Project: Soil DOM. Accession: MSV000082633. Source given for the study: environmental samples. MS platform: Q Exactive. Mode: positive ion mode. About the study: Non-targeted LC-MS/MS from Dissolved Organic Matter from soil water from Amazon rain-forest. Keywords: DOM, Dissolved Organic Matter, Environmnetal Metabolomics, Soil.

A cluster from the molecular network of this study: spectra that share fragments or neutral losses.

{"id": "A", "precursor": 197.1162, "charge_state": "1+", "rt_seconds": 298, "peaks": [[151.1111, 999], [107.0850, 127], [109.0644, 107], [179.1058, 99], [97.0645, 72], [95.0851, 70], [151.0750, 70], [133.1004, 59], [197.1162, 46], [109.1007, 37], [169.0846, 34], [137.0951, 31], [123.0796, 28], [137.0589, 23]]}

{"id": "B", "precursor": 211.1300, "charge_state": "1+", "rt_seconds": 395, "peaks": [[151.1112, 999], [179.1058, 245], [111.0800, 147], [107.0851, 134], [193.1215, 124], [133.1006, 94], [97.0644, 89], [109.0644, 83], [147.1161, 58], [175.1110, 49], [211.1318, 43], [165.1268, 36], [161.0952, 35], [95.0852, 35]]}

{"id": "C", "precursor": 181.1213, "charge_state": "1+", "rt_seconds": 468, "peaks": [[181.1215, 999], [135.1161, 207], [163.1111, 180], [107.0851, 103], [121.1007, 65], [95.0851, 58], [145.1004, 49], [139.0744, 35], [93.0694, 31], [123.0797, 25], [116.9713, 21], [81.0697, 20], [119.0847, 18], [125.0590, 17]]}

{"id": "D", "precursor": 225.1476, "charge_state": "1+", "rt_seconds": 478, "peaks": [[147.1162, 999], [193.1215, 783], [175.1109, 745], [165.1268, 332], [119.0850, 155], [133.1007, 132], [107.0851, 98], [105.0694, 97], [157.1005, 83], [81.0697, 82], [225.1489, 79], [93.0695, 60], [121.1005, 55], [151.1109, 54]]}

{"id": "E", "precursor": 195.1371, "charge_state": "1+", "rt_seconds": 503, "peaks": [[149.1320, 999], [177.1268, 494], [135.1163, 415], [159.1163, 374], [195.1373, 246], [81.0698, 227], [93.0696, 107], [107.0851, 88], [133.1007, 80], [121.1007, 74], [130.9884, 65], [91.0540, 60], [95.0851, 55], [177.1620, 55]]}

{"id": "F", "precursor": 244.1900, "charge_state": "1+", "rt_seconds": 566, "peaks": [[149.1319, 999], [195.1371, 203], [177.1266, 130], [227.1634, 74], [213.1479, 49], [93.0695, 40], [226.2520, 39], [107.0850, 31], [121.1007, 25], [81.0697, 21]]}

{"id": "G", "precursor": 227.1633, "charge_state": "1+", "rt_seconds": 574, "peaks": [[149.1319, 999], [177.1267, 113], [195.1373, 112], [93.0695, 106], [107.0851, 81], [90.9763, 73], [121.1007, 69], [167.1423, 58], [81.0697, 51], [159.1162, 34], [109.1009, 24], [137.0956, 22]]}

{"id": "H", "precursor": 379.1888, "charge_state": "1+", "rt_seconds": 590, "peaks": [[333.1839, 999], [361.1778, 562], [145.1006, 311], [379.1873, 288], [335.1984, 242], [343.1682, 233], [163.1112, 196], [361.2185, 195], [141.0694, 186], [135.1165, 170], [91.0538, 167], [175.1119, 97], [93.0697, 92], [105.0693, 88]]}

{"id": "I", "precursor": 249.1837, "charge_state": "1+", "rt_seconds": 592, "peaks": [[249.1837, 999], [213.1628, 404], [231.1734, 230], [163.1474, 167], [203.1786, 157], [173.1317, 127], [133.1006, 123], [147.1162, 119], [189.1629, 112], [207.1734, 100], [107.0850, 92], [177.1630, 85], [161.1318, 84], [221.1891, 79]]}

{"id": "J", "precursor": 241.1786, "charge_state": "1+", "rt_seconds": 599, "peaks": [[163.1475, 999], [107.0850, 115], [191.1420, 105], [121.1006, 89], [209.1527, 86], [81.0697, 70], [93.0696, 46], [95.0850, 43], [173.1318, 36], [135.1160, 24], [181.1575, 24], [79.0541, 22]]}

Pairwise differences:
E vs C: delta m/z 14.0158, +CH2
A vs C: delta m/z 15.9949, +O
G vs E: delta m/z 32.0262, +CH4O
I vs E: delta m/z 54.0466, +C4H6
H vs E: delta m/z 184.0518, +C12H8O2
B vs A: delta m/z 14.0138, +CH2
J vs G: delta m/z 14.0153, +CH2
F vs G: delta m/z 17.0267, +H3N
G vs D: delta m/z 2.0157, +H2

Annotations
C: Neutral formula C11H16O2 ([M+H]+); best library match Dihydroactinidiolide, SMILES CC1(C)CCCC2(C)OC(=O)C=C12. Belongs to Organoheterocyclic compounds / Benzofurans.
E: Composition C12H19O2+; not identified further.
A: Ion C11H17O3+, likely [M+H]+ of C11H16O3; structure open.
G: Composition C13H23O3+; not identified further. Confidence 1.00.
I: Composition C16H25O2+; not identified further.
H: Composition C24H27O4+; not identified further. Confidence 0.97.
B: Composition C12H19O3+; not identified further.
J: Ion C14H25O3+, likely [M+H]+ of C14H24O3; structure open.
F: Fragments: 227.1634 C13H23O3+, 195.1371 C12H19O2+, 177.1266 C12H17O+, 149.1319 C11H17+. Ion C13H26NO3+, likely [M+NH4]+ of C13H22O3; structure open. Confidence 0.99.
D: Ion C13H21O3+, likely [M+H]+ of C13H20O3; structure open.
